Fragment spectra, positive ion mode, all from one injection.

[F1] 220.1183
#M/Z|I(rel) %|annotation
58.0653|3.7|
59.0494|6.7|C3H7O+
69.0699|3.2|C5H9+
72.0444|8.6|C3H6NO+
82.0652|2.9|
83.0492|3.4|
84.0446|2.7|
85.0649|6.0|C5H9O+
90.0552|100.0|C3H8NO2+
95.0495|4.3|C6H7O+
97.0649|2.9|
98.0239|8.0|C4H4NO2+
100.0758|3.9|
103.0756|8.1|C5H11O2+
110.0603|14.5|
113.0600|2.5|C6H9O2+
116.0343|15.9|C4H6NO3+
124.0757|8.5|C7H10NO+ (loss of C2H8O4)
125.0597|10.9|
130.0500|3.4|
133.0647|3.5|
142.0863|19.3|C7H12NO2+ (loss of C2H6O3)
152.0706|16.4|
161.0597|15.7|
174.1125|2.6|C8H16NO3+ (loss of CH2O2)
184.0966|28.2|C9H14NO3+ (loss of 2 H2O)
202.1071|35.7|C9H16NO4+ (loss of H2O)
220.1182|49.8|C9H18NO5+ (precursor)
Call: C9H17NO5, [M+H]+: pantothenic acid or an isomer (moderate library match). C(=O)(O)CCNC(=O)C(O)C(C)(C)CO. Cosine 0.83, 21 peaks. tR 1.5 min.

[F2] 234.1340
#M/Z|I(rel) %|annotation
83.0495|3.0|
89.0598|5.1|C4H9O2+
97.0649|1.6|
99.0442|1.8|
101.0601|3.7|
111.0444|17.7|C6H7O2+
111.0808|2.2|
115.8422|1.5|
125.0597|1.9|
129.0545|5.1|C6H9O3+
129.1098|1.6|
139.0756|1.9|
141.0545|2.0|
142.0865|2.1|
153.0546|15.3|C8H9O3+ (loss of C2H11NO2)
153.0910|2.3|
155.0703|22.1|C8H11O3+ (loss of C2H9NO2)
157.0496|1.5|
164.0563|2.6|
171.0653|2.1|
173.0808|38.6|C8H13O4+ (loss of C2H7NO)
181.0860|2.3|
198.0772|1.8|
199.0598|23.1|
199.0961|11.9|C10H15O4+ (loss of H2O + NH3)
216.1222|1.6|
217.1073|100.0|C10H17O5+ (loss of NH3)
234.1326|1.6|C10H20NO5+ (precursor)
Call: The ion is C10H20NO5+. tR 1.6 min.

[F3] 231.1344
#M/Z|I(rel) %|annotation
58.0653|1.6|
70.0652|7.5|C4H8N+
71.0730|6.2|
72.0807|1.1|
83.0730|1.3|
84.0809|5.4|C5H10N+
86.0601|1.2|
97.0889|3.2|
98.0966|2.0|
112.1123|6.0|C7H14N+
126.0914|35.4|C7H12NO+
127.0992|3.6|
128.1070|100.0|C7H14NO+
140.1069|14.4|C8H14NO+ (loss of C2H5NO3)
142.1227|2.6|
155.1305|8.4|
185.1404|1.6|
231.1342|5.3|C10H19N2O4+ (precursor)
Call: C10H19N2O4+; most likely C10H18N2O4 as [M+H]+. No structure assigned. tR 1.7 min.

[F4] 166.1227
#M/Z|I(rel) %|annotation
60.0809|26.4|C3H10N+
107.0494|100.0|C7H7O+ (loss of C3H9N)
142.9669|1.7|
166.1225|18.3|C10H16NO+ (precursor)
Call: The ion is C10H16NO+. tR 2.2 min.

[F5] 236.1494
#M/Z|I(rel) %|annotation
57.0337|2.0|
57.0701|1.6|
75.0441|12.0|C3H7O2+
95.0857|36.3|C7H11+
97.0650|76.2|C6H9O+
99.0806|6.3|C6H11O+
109.0649|6.2|C7H9O+
109.1014|26.0|C8H13+
113.0600|1.6|
113.0962|2.5|
115.0755|7.1|C6H11O2+
117.0912|2.1|
119.0855|2.2|
121.1010|2.0|
123.0804|9.1|
127.0753|17.2|C7H11O2+
137.0959|22.8|C9H13O+ (loss of CH9NO4)
143.0705|2.6|
145.0858|10.1|C7H13O3+ (loss of C3H9NO2)
147.0804|12.9|C10H11O+ (loss of H11NO4)
155.1066|100.0|C9H15O2+ (loss of CH7NO3)
165.0909|38.4|C10H13O2+ (loss of H9NO3)
173.1173|1.6|
177.0545|2.2|
183.1013|35.7|C10H15O3+ (loss of 2 H2O + NH3)
201.1118|35.9|C10H17O4+ (loss of H2O + NH3)
219.1227|6.3|C10H19O5+ (loss of NH3)
236.1491|3.3|C10H22NO5+ (precursor)
Call: C10H22NO5+; most likely C10H18O5 as [M+NH4]+. No structure assigned. tR 2.2 min.

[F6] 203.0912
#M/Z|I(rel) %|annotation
79.0544|3.6|
83.0492|31.6|C5H7O+
85.0285|15.7|C4H5O2+
93.0701|10.9|C7H9+
95.0495|5.5|C6H7O+
95.0858|3.4|
97.0287|2.0|
97.0650|5.2|C6H9O+
103.0393|100.0|C4H7O3+
105.0703|2.0|
107.0859|3.1|
109.0651|10.0|C7H9O+ (loss of C2H6O4)
113.0421|16.3|
117.9800|2.0|
121.0649|81.2|C8H9O+ (loss of CH6O4)
123.0805|30.5|
125.0597|7.0|C7H9O2+ (loss of C2H6O3)
133.0758|2.2|
135.0804|37.0|
137.0387|4.2|
139.0754|8.8|C8H11O2+ (loss of CH2O2 + H2O)
143.0340|2.7|
145.0318|4.7|
155.0525|2.7|
163.0181|24.4|
167.0701|23.2|C9H11O3+ (loss of 2 H2O)
177.0698|6.3|
185.0811|5.7|C9H13O4+ (loss of H2O)
Call: The ion is C9H15O5+. Another ion of the same compound would help confirm this. tR 2.2 min.

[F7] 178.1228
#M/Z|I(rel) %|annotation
58.0653|14.1|C3H8N+
59.0731|1.4|
91.0544|7.9|C7H7+ (loss of C4H9NO)
113.9639|0.8|
119.0492|34.1|C8H7O+ (loss of C3H9N)
125.0597|0.6|
131.9739|0.5|
178.1224|100.0|C11H16NO+ (precursor)
Call: The ion is C11H16NO+. Class: Benzene and substituted derivatives. tR 2.3 min.
Chance of each structure for C11H16NO [M]+: 31% (3-formylphenyl)methyl-trimethylazanium, C[N+](C)(C)Cc1cccc(C=O)c1 | 27% (2-formylphenyl)methyl-trimethylazanium, C[N+](C)(C)Cc1ccccc1C=O | 16% trimethyl(phenacyl)azanium, C[N+](C)(C)CC(=O)c1ccccc1 | 4% (4-formylphenyl)methyl-trimethylazanium, C[N+](C)(C)Cc1ccc(C=O)cc1 | 22% something else

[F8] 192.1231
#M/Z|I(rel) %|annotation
58.0653|12.9|
83.0856|1.9|
85.0284|1.2|
93.0701|3.3|
95.0857|10.5|C7H11+ (loss of CH7NO4)
97.0650|100.0|C6H9O+ (loss of C2H9NO3)
103.0392|10.7|C4H7O3+ (loss of C4H11NO)
105.0701|9.4|
111.0806|30.7|C7H11O+ (loss of CH7NO3)
115.0756|1.7|
118.9842|1.1|
127.9892|1.1|
128.0192|2.7|
133.0647|49.0|
139.0751|35.6|C8H11O2+ (loss of 2 H2O + NH3)
157.0859|43.4|C8H13O3+ (loss of H2O + NH3)
174.1485|1.1|
175.0963|14.1|C8H15O4+ (loss of NH3)
Call: C8H18NO4+; most likely C8H14O4 as [M+NH4]+. No structure assigned. tR 2.3 min.

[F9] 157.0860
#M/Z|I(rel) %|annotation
55.0545|4.1|C4H7+
67.0542|2.6|
69.0699|4.7|C5H9+ (loss of C3H4O3)
79.0543|1.1|
83.0856|11.0|C6H11+ (loss of C2H2O3)
87.0442|4.6|C4H7O2+ (loss of C4H6O)
91.0544|1.0|
93.0701|13.7|C7H9+ (loss of CH2O2 + H2O)
95.0494|1.1|
95.0858|13.0|C7H11+ (loss of CH2O3)
97.0650|100.0|C6H9O+ (loss of C2H4O2)
99.0443|1.9|
111.0806|47.4|C7H11O+ (loss of CH2O2)
115.0755|1.6|
115.9642|1.3|
121.0649|2.0|
139.0752|9.7|C8H11O2+ (loss of H2O)
157.0857|4.0|C8H13O3+ (precursor)
Call: The ion is C8H13O3+. Class: Lactones. tR 2.3 min.

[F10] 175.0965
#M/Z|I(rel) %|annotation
55.0545|2.0|
67.0543|1.3|
69.0698|2.7|
75.0441|1.2|
83.0856|6.1|C6H11+ (loss of C2H4O4)
85.0284|1.6|
88.0217|1.6|
93.0701|8.1|C7H9+ (loss of CH6O4)
95.0857|10.9|C7H11+ (loss of CH4O4)
97.0650|100.0|C6H9O+ (loss of C2H6O3)
103.0392|6.8|C4H7O3+ (loss of C4H8O)
111.0806|38.6|C7H11O+ (loss of CH2O2 + H2O)
115.0754|1.8|
121.0649|1.3|
130.0321|1.3|
139.0751|12.3|C8H11O2+ (loss of 2 H2O)
157.0859|2.7|
Call: The ion is C8H15O4+. tR 2.4 min.

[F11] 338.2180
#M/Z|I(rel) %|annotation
57.0336|13.9|C3H5O+
67.9341|3.0|
71.0492|6.1|C4H7O+
73.0286|3.9|
75.0095|3.0|
75.0441|21.5|C3H7O2+
83.0493|4.1|C5H7O+
85.0284|28.9|C4H5O2+
87.0443|6.9|C4H7O2+
97.0651|27.4|C6H9O+
101.0599|10.6|C5H9O2+
103.0391|7.5|C4H7O3+
109.0650|4.2|C7H9O+
113.0596|4.2|C6H9O2+
115.0756|100.0|C6H11O2+
139.0751|5.1|C8H11O2+
147.0642|3.9|
157.0861|10.8|C8H13O3+
161.0806|7.4|C7H13O4+
175.0968|35.4|C8H15O4+
Call: C15H32NO7+; most likely C15H28O7 as [M+NH4]+. No structure assigned. tR 2.4 min.

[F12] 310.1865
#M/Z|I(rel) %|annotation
57.0336|13.3|C3H5O+
59.0493|10.6|C3H7O+
71.0490|6.6|C4H7O+
85.0286|25.2|C4H5O2+
87.0746|4.6|
90.9847|4.5|
97.0651|26.7|C6H9O+
99.0443|5.8|C5H7O2+
101.0600|12.9|C5H9O2+
106.0512|4.7|
111.0445|5.7|C6H7O2+
113.0595|6.1|C6H9O2+
113.9634|9.0|
115.0756|100.0|C6H11O2+
119.0487|4.5|C8H7O+
125.0593|5.4|C7H9O2+
127.0387|5.7|C6H7O3+
145.0494|8.1|C6H9O4+
161.0811|6.4|C7H13O4+
167.1070|4.4|C10H15O2+
229.1075|5.2|C11H17O5+ (loss of C2H11NO2)
247.0813|5.7|
257.1002|6.2|
275.0755|9.9|
292.1171|11.3|
292.1509|5.6|
307.9218|5.1|
Call: C13H28NO7+; most likely C13H24O7 as [M+NH4]+. No structure assigned. tR 2.4 min.
Chance of each structure for C13H24O7 [M+NH4]+: 8% COC1CC(OC2C(O)CC(O)OC2C)OC(C)C1O | 6% COC1C(O)C(C)OC(OC2CCC(O)C(C)O2)C1O (in silico) | 5% COC1OC(C)C(O)C(OC2CCC(O)C(C)O2)C1O | 3% COC1C(O)OC(C)C(O)C1OC1CCC(O)C(C)O1 (in silico) | 78% something else

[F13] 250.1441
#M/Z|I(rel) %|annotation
95.0858|5.1|C7H11+
109.0651|3.8|C7H9O+
111.0808|2.0|C7H11O+
113.0597|1.9|C6H9O2+
119.0856|2.8|C9H11+
121.0887|6.6|C8H11N+•
123.0804|2.5|
137.0595|3.4|C8H9O2+
137.0960|6.4|C9H13O+
141.0546|3.5|C7H9O3+
147.0806|2.5|C10H11O+
151.0753|2.8|C9H11O2+ (loss of C5H9NO)
155.0701|4.9|C8H11O3+ (loss of C6H9N)
162.1276|11.5|C11H16N+ (loss of C3H4O3)
169.0858|11.4|C9H13O3+ (loss of C5H7N)
179.0702|3.5|C10H11O3+ (loss of C4H9N)
186.1275|1.8|C13H16N+ (loss of CH2O2 + H2O)
187.0962|5.7|
191.0699|3.9|C11H11O3+ (loss of C3H9N)
197.0806|7.2|
197.1168|2.6|C11H17O3+ (loss of C3H3N)
204.1383|36.8|C13H18NO+ (loss of CH2O2)
206.1545|1.7|C13H20NO+ (loss of CO2)
214.1226|4.7|C14H16NO+ (loss of 2 H2O)
215.0917|11.7|
232.1333|11.6|C14H18NO2+ (loss of H2O)
233.1018|2.7|
250.1439|100.0|C14H20NO3+ (precursor)
Call: The ion is C14H20NO3+. tR 2.4 min.

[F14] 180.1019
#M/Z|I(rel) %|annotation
56.9650|2.1|
97.9913|1.1|
121.0650|1.4|
122.0965|15.3|C8H12N+ (loss of C2H2O2)
134.0962|1.6|
138.0912|100.0|C8H12NO+ (loss of C2H2O)
152.0704|3.5|
180.1015|20.5|C10H14NO2+ (precursor)
Call: C10H14NO2+; most likely C10H13NO2 as [M+H]+. No structure assigned. tR 2.4 min.

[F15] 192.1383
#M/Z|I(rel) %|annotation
58.0653|13.6|C3H8N+
95.0857|0.7|
97.0651|7.0|C6H9O+ (loss of C6H9N)
103.0393|0.8|
105.0701|10.3|C8H9+ (loss of C4H9NO)
111.0806|2.1|C7H11O+ (loss of C5H7N)
128.0192|0.6|
133.0647|53.3|C9H9O+ (loss of C3H9N)
139.0752|2.4|
157.0858|3.1|
175.0963|1.0|
192.1380|100.0|C12H18NO+ (precursor)
Call: The ion is C12H18NO+. tR 2.4 min.
Chance of each structure for C12H18NO [M]+: 40% (4-acetylphenyl)methyl-trimethylazanium, CC(=O)c1ccc(C[N+](C)(C)C)cc1 | 4% trimethyl-(2-oxo-1-phenylpropyl)azanium, CC(=O)C(c1ccccc1)[N+](C)(C)C | 56% something else

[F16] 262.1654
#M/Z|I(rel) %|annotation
74.0965|30.0|
93.0701|10.2|C7H9+
95.0494|9.2|C6H7O+
97.0650|28.1|C6H9O+
107.0858|5.6|C8H11+
109.0651|11.2|C7H9O+
111.0806|23.1|C7H11O+
121.0648|12.2|C8H9O+
125.0599|10.7|C7H9O2+
139.0753|67.7|C8H11O2+
141.0544|27.9|C7H9O3+
143.0700|6.5|C7H11O3+
146.0732|10.1|C10H10O+•
153.0910|10.1|C9H13O2+
159.0651|38.0|C7H11O4+
163.0753|9.2|C10H11O2+ (loss of C2H13NO3)
167.0702|28.7|C9H11O3+ (loss of C3H13NO2)
169.0494|6.2|
181.0855|24.4|C10H13O3+ (loss of C2H11NO2)
185.0810|8.8|C9H13O4+ (loss of C3H11NO)
191.0704|5.7|
199.0963|100.0|C10H15O4+ (loss of C2H9NO)
203.0702|9.0|
209.0806|14.6|
217.1073|18.0|C10H17O5+ (loss of C2H7N)
227.0915|37.4|
245.1018|12.1|
262.1680|16.0|C12H24NO5+ (precursor)
Call: Tentative composition C12H24NO5+. tR 2.4 min.

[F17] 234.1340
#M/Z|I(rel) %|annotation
93.0700|6.1|C7H9+
95.0857|5.2|C7H11+
97.0651|100.0|C6H9O+
101.0600|5.2|C5H9O2+
107.0857|7.4|C8H11+
109.0651|14.4|C7H9O+
109.1013|5.1|C8H13+
111.0444|14.0|C6H7O2+
111.0807|58.1|C7H11O+
121.0650|4.7|C8H9O+
125.0961|14.5|C8H13O+
131.0851|6.0|
135.0803|5.6|C9H11O+ (loss of CH9NO4)
139.0752|92.9|C8H11O2+ (loss of C2H9NO3)
141.0543|6.2|C7H9O3+ (loss of C3H11NO2)
153.0547|11.8|C8H9O3+ (loss of C2H11NO2)
153.0909|32.5|C9H13O2+ (loss of CH7NO3)
155.0704|10.7|C8H11O3+ (loss of C2H9NO2)
157.0858|19.6|C8H13O3+ (loss of C2H7NO2)
169.0859|7.3|C9H13O3+ (loss of CH7NO2)
171.1014|26.4|C9H15O3+ (loss of CH5NO2)
173.0806|17.6|C8H13O4+ (loss of C2H7NO)
175.0751|11.0|
181.0857|24.1|C10H13O3+ (loss of 2 H2O + NH3)
199.0599|12.6|
199.0962|83.9|C10H15O4+ (loss of H2O + NH3)
217.1072|56.7|C10H17O5+ (loss of NH3)
234.1327|5.4|C10H20NO5+ (precursor)
Call: The ion is C10H20NO5+. tR 2.5 min.

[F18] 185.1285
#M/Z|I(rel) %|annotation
84.9598|1.2|
97.0651|1.2|
98.0602|5.3|C5H8NO+ (loss of C4H9NO)
100.0759|7.1|C5H10NO+ (loss of C4H7NO)
117.9798|1.1|
121.0649|1.2|
125.0598|2.4|
125.1073|28.8|C7H13N2+ (loss of C2H4O2)
126.0912|100.0|C7H12NO+ (loss of C2H5NO)
139.0752|1.3|
143.1178|18.3|C7H15N2O+ (loss of C2H2O)
167.0700|1.4|
167.1177|1.3|
185.1281|34.3|C9H17N2O2+ (precursor)
Call: The ion is C9H17N2O2+. tR 2.5 min.

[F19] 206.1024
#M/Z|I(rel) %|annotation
55.0544|1.4|
76.0758|1.1|
79.0542|1.5|
83.0492|1.3|
97.0649|1.1|
101.0600|5.5|C5H9O2+
103.0393|4.4|C4H7O3+
107.0493|3.0|
109.0650|2.3|
111.0442|19.8|C6H7O2+ (loss of C2H9NO3)
125.0597|21.1|C7H9O2+ (loss of CH7NO3)
135.0439|8.6|C8H7O2+ (loss of H9NO3)
143.0703|8.0|C7H11O3+ (loss of CH5NO2)
147.0651|1.1|
147.0804|2.5|
153.0545|14.8|C8H9O3+ (loss of 2 H2O + NH3)
161.0455|1.4|
161.0808|6.1|C7H13O4+ (loss of CH3NO)
163.0613|2.0|
171.0650|100.0|C8H11O4+ (loss of H2O + NH3)
188.0564|1.2|
189.0755|35.8|C8H13O5+ (loss of NH3)
206.1015|3.6|C8H16NO5+ (precursor)
Call: C8H16NO5+; most likely C8H12O5 as [M+NH4]+. No structure assigned. tR 2.5 min.

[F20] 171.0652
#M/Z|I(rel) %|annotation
69.0447|2.0|
72.0444|6.5|
79.0543|24.2|C6H7+ (loss of C2H4O4)
81.0700|9.8|C6H9+ (loss of C2H2O4)
83.0492|3.9|C5H7O+ (loss of C3H4O3)
83.0856|2.9|C6H11+ (loss of C2O4)
89.0711|12.5|
93.0701|4.6|C7H9+ (loss of CH2O4)
95.0492|2.6|C6H7O+ (loss of C2H4O3)
97.0078|3.3|
97.0287|2.4|
97.0650|10.7|C6H9O+ (loss of C2H2O3)
107.0494|25.1|C7H7O+ (loss of CH2O2 + H2O)
107.0858|5.5|
109.0650|10.2|C7H9O+ (loss of CH2O3)
109.1013|2.4|
111.0442|100.0|C6H7O2+ (loss of C2H4O2)
111.0805|11.6|
120.0238|2.1|
125.0597|45.2|C7H9O2+ (loss of CH2O2)
125.0960|8.4|
126.0914|7.5|
130.0079|3.3|
135.0439|60.1|C8H7O2+ (loss of 2 H2O)
148.0184|6.3|
153.0546|29.5|C8H9O3+ (loss of H2O)
153.0908|7.9|
171.0647|23.8|C8H11O4+ (precursor)
Call: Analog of Hydroxyphenyllactic acid (O=C(O)C(O)Cc1ccc(O)cc1); mass difference -12.0000, -C. Likely C8H10O4, observed as [M+H]+. The formula is firmer than the structure. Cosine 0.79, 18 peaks. May be an in-source fragment of F19. tR 2.5 min.

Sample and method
Source given for the study: Cyanobacteria
Acquired on: Q Exactive
Preparation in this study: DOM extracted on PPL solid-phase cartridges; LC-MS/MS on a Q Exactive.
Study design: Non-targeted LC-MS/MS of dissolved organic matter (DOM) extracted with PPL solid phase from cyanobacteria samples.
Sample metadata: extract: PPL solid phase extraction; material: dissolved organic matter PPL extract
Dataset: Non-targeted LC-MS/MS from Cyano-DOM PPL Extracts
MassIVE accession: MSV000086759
